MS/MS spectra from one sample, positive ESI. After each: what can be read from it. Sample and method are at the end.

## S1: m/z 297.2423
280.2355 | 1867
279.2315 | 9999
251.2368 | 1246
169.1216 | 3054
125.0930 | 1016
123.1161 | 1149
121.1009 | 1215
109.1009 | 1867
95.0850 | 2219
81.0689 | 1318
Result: Ion formula C18H33O3+; adduct and structure open. Estimated probability 1.00. tR 368 s.
Assigned peaks: m/z 279.2315 C18H31O2+ (H2O lost); m/z 251.2368 C17H31O+ (CH2O2 lost); m/z 169.1216 C10H17O2+ (C8H16O lost); m/z 123.1161 C9H15+ (C9H18O3 lost); m/z 121.1009 C9H13+ (C9H20O3 lost); m/z 109.1009 C8H13+ (C10H20O3 lost); m/z 95.0850 C7H11+; m/z 81.0689 C6H9+

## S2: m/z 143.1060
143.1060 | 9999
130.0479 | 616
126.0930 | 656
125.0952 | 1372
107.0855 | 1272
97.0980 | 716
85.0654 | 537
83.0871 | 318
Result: Ion C8H15O2+, likely [M+H]+ of C8H14O2; structure open. Class: Lactones. Estimated probability 0.92. tR 255 s.
Assigned peaks: m/z 143.1060 C8H15O2+ (precursor); m/z 125.0952 C8H13O+ (H2O lost); m/z 107.0855 C8H11+ (2 H2O lost); m/z 85.0654 C5H9O+ (C3H6O lost)
Ranked candidates for C8H14O2 [M+H]+: CCCC1CCCC(=O)O1, p=0.20; gamma-Octanolactone, CCCCC1CCC(=O)O1, p=0.12; none of these, p=0.68

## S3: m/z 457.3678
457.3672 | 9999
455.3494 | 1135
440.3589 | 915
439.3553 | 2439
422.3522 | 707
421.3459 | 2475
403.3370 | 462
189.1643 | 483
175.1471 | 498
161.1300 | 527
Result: Ion formula C30H49O3+; adduct and structure open. Estimated probability 1.00. tR 428 s.
Assigned peaks: m/z 457.3672 C30H49O3+ (precursor); m/z 439.3553 C30H47O2+ (H2O lost); m/z 421.3459 C30H45O+ (2 H2O lost); m/z 403.3370 C30H43+ (3 H2O lost); m/z 189.1643 C14H21+; m/z 175.1471 C13H19+

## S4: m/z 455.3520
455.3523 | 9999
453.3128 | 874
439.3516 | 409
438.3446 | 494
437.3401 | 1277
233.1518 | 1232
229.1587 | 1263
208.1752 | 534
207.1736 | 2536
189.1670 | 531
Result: Ion formula C30H47O3+; adduct and structure open. Class: Prenol lipids. Estimated probability 1.00. tR 400 s.
Assigned peaks: m/z 455.3523 C30H47O3+ (precursor); m/z 437.3401 C30H45O2+ (H2O lost); m/z 229.1587 C16H21O+; m/z 207.1736 C14H23O+

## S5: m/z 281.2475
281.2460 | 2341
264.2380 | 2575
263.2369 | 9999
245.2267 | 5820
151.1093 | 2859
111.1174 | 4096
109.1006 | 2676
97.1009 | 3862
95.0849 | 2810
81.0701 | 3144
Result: Ion formula C18H33O2+; adduct and structure open. Class: Fatty Acyls. Estimated probability 1.00. tR 354 s.
Assigned peaks: m/z 281.2460 C18H33O2+ (precursor); m/z 263.2369 C18H31O+ (H2O lost); m/z 245.2267 C18H29+ (2 H2O lost); m/z 111.1174 C8H15+ (C10H18O2 lost); m/z 109.1006 C8H13+ (C10H20O2 lost); m/z 97.1009 C7H13+ (C11H20O2 lost); m/z 95.0849 C7H11+ (C11H22O2 lost); m/z 81.0701 C6H9+

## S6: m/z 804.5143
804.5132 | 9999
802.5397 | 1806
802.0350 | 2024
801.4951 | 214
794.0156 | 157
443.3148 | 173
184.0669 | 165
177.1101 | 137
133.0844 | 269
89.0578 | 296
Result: Unassigned. tR 437 s.

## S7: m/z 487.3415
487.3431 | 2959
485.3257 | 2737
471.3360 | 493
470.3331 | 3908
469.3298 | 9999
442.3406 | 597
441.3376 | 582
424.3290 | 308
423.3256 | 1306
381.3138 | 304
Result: Ion formula C30H47O5+; adduct and structure open. Estimated probability 1.00. tR 406 s.
Assigned peaks: m/z 487.3431 C30H47O5+ (precursor); m/z 469.3298 C30H45O4+ (H2O lost); m/z 441.3376 C29H45O3+ (CH2O2 lost); m/z 423.3256 C29H43O2+ (CH2O2 + H2O lost)

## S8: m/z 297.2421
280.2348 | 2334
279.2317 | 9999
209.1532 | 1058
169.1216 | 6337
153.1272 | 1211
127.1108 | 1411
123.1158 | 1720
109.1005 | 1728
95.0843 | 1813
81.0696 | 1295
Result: Ion formula C18H33O3+; adduct and structure open. Estimated probability 1.00. tR 369 s.
Assigned peaks: m/z 279.2317 C18H31O2+ (H2O lost); m/z 209.1532 C13H21O2+ (C5H12O lost); m/z 169.1216 C10H17O2+ (C8H16O lost); m/z 153.1272 C10H17O+ (C8H16O2 lost); m/z 127.1108 C8H15O+ (C10H18O2 lost); m/z 123.1158 C9H15+ (C9H18O3 lost); m/z 109.1005 C8H13+ (C10H20O3 lost); m/z 81.0696 C6H9+

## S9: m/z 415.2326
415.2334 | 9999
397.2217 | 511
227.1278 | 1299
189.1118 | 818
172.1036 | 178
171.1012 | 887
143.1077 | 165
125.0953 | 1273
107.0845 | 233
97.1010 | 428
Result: Ion formula C21H35O8+; adduct and structure open. Estimated probability 0.96. tR 252 s.
Assigned peaks: m/z 415.2334 C21H35O8+ (precursor); m/z 397.2217 C21H33O7+ (H2O lost); m/z 227.1278 C12H19O4+ (C9H16O4 lost); m/z 189.1118 C9H17O4+; m/z 171.1012 C9H15O3+; m/z 125.0953 C8H13O+; m/z 107.0845 C8H11+; m/z 97.1010 C7H13+

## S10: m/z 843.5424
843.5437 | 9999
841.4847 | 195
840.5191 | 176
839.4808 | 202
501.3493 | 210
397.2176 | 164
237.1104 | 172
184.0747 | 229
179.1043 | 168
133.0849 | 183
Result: No confident match or formula. tR 346 s.

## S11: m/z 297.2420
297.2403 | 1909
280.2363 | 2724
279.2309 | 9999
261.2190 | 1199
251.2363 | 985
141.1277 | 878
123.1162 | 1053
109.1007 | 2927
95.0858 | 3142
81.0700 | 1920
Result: Ion formula C18H33O3+; adduct and structure open. Estimated probability 1.00. tR 367 s.
Assigned peaks: m/z 297.2403 C18H33O3+ (precursor); m/z 279.2309 C18H31O2+ (H2O lost); m/z 251.2363 C17H31O+ (CH2O2 lost); m/z 141.1277 C9H17O+ (C9H16O2 lost); m/z 123.1162 C9H15+ (C9H18O3 lost); m/z 109.1007 C8H13+ (C10H20O3 lost); m/z 95.0858 C7H11+; m/z 81.0700 C6H9+

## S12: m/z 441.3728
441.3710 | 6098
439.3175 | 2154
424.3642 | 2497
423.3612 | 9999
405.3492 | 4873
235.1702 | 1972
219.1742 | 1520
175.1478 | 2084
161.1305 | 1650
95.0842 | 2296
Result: Ion C30H49O2+, likely [M+H]+ of C30H48O2; structure open. Estimated probability 0.96. tR 445 s.
Assigned peaks: m/z 441.3710 C30H49O2+ (precursor); m/z 423.3612 C30H47O+ (H2O lost); m/z 405.3492 C30H45+ (2 H2O lost); m/z 219.1742 C15H23O+; m/z 175.1478 C13H19+

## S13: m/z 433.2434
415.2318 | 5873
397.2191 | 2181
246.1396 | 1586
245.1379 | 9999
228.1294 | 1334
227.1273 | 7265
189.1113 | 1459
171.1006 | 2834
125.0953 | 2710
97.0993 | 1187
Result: Best ion formula, uncertain: C21H37O9+. tR 249 s.
Assigned peaks: m/z 415.2318 C21H35O8+ (H2O lost); m/z 245.1379 C12H21O5+ (C9H16O4 lost); m/z 227.1273 C12H19O4+; m/z 189.1113 C9H17O4+; m/z 171.1006 C9H15O3+; m/z 125.0953 C8H13O+

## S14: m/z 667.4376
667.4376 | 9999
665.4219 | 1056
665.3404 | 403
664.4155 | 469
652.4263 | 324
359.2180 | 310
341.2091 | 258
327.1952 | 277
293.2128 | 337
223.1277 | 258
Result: Unassigned. tR 347 s.

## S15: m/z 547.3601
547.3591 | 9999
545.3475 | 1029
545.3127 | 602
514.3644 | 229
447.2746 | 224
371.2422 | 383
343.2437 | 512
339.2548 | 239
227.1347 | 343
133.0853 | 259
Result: No annotation. tR 367 s.

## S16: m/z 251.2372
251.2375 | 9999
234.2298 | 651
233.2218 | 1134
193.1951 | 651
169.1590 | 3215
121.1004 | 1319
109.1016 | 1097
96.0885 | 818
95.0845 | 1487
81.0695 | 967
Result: Ion formula C17H31O+; adduct and structure open. Estimated probability 0.98. tR 372 s.
Assigned peaks: m/z 251.2375 C17H31O+ (precursor); m/z 193.1951 C14H25+ (C3H6O lost); m/z 169.1590 C11H21O+ (C6H10 lost); m/z 121.1004 C9H13+ (C8H18O lost); m/z 109.1016 C8H13+ (C9H18O lost); m/z 95.0845 C7H11+ (C10H20O lost); m/z 81.0695 C6H9+ (C11H22O lost)

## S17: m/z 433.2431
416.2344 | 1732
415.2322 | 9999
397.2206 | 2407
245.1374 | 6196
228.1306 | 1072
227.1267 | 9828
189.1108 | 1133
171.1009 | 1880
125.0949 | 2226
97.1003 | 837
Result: Best ion formula, uncertain: C21H37O9+. tR 252 s.
Assigned peaks: m/z 415.2322 C21H35O8+ (H2O lost); m/z 397.2206 C21H33O7+ (2 H2O lost); m/z 245.1374 C12H21O5+ (C9H16O4 lost); m/z 227.1267 C12H19O4+; m/z 189.1108 C9H17O4+; m/z 171.1009 C9H15O3+; m/z 125.0949 C8H13O+; m/z 97.1003 C7H13+

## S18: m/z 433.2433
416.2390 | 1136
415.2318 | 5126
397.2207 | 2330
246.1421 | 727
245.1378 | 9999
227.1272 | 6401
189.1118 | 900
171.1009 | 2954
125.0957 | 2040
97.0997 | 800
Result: Best ion formula, uncertain: C21H37O9+. tR 248 s.
Assigned peaks: m/z 416.2390 C21H36O8+•; m/z 415.2318 C21H35O8+ (H2O lost); m/z 397.2207 C21H33O7+ (2 H2O lost); m/z 245.1378 C12H21O5+ (C9H16O4 lost); m/z 227.1272 C12H19O4+; m/z 189.1118 C9H17O4+; m/z 171.1009 C9H15O3+; m/z 125.0957 C8H13O+

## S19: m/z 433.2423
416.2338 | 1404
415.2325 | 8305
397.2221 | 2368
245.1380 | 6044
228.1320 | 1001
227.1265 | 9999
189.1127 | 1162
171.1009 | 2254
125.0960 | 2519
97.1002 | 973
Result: Best ion formula, uncertain: C21H37O9+. tR 253 s.
Assigned peaks: m/z 415.2325 C21H35O8+ (H2O lost); m/z 397.2221 C21H33O7+ (2 H2O lost); m/z 245.1380 C12H21O5+ (C9H16O4 lost); m/z 227.1265 C12H19O4+; m/z 189.1127 C9H17O4+; m/z 171.1009 C9H15O3+; m/z 125.0960 C8H13O+; m/z 97.1002 C7H13+

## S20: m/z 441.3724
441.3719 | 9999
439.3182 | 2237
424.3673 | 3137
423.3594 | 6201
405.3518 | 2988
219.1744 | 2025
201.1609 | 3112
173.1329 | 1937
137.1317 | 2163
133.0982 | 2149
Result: Ion formula C30H49O2+; adduct and structure open. Estimated probability 1.00. tR 441 s.
Assigned peaks: m/z 441.3719 C30H49O2+ (precursor); m/z 424.3673 C30H48O+•; m/z 423.3594 C30H47O+ (H2O lost); m/z 405.3518 C30H45+ (2 H2O lost); m/z 219.1744 C15H23O+; m/z 173.1329 C13H17+; m/z 137.1317 C10H17+
Ranked candidates: soyasapogenol B, CC1(C)CC(O)C2(C)CCC3(C)C(=CCC4C5(C)CCC(O)C(C)(CO)C5CCC43C)C2C1 as [M+H-H2O]+, p=0.07; Betulinaldehyde, C=C(C)C1CCC2(C=O)CCC3(C)C(CCC4C5(C)CCC(O)C(C)(C)C5CCC43C)C12 as [M+H]+, p=0.06; none of these, p=0.87

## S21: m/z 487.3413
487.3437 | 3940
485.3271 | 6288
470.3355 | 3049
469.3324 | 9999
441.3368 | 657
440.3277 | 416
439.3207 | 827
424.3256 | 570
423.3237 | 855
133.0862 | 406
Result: Ion formula C30H47O5+; adduct and structure open. Estimated probability 1.00. tR 408 s.
Assigned peaks: m/z 487.3437 C30H47O5+ (precursor); m/z 469.3324 C30H45O4+ (H2O lost); m/z 441.3368 C29H45O3+ (CH2O2 lost); m/z 439.3207 C29H43O3+ (CH4O2 lost); m/z 423.3237 C29H43O2+ (CH2O2 + H2O lost)

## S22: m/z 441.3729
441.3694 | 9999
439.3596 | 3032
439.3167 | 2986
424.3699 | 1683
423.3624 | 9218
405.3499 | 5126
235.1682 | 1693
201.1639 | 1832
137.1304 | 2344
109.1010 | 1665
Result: Ion C30H49O2+, likely [M+H]+ of C30H48O2; structure open. Estimated probability 0.94. tR 446 s.
Assigned peaks: m/z 441.3694 C30H49O2+ (precursor); m/z 424.3699 C30H48O+•; m/z 423.3624 C30H47O+ (H2O lost); m/z 405.3499 C30H45+ (2 H2O lost); m/z 235.1682 C15H23O2+; m/z 201.1639 C15H21+; m/z 109.1010 C8H13+

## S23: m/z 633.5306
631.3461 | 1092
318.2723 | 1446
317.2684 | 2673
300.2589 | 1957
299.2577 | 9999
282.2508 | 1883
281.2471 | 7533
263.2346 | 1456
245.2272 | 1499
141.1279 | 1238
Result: Ion formula C36H73O8+; adduct and structure open. Another ion of the same compound would help confirm this. Estimated probability 0.91. tR 326 s.
Assigned peaks: m/z 317.2684 C18H37O4+; m/z 299.2577 C18H35O3+; m/z 281.2471 C18H33O2+; m/z 141.1279 C9H17O+

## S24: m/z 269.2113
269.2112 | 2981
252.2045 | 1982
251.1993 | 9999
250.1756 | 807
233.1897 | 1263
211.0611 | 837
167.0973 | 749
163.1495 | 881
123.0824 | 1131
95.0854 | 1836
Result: Ion formula C16H29O3+; adduct and structure open. Estimated probability 0.97. tR 266 s.
Assigned peaks: m/z 269.2112 C16H29O3+ (precursor); m/z 251.1993 C16H27O2+ (H2O lost); m/z 233.1897 C16H25O+ (2 H2O lost); m/z 95.0854 C7H11+ (C9H18O3 lost)
Ranked candidates for C16H28O3 [M+H]+: NP45, CC1(C)CCCC2(C)C1CCC(C)(O)C2CC(=O)O, p=0.21; none of these, p=0.79

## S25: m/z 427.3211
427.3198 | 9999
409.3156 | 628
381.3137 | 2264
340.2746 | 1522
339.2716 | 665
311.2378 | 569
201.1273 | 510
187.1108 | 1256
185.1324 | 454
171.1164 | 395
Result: Ion formula C28H43O3+; adduct and structure open. Estimated probability 0.98. tR 425 s.
Assigned peaks: m/z 427.3198 C28H43O3+ (precursor); m/z 381.3137 C27H41O+ (CH2O2 lost); m/z 340.2746 C24H36O+•; m/z 311.2378 C22H31O+ (C6H12O2 lost); m/z 201.1273 C14H17O+; m/z 187.1108 C13H15O+; m/z 185.1324 C14H17+; m/z 171.1164 C13H15+
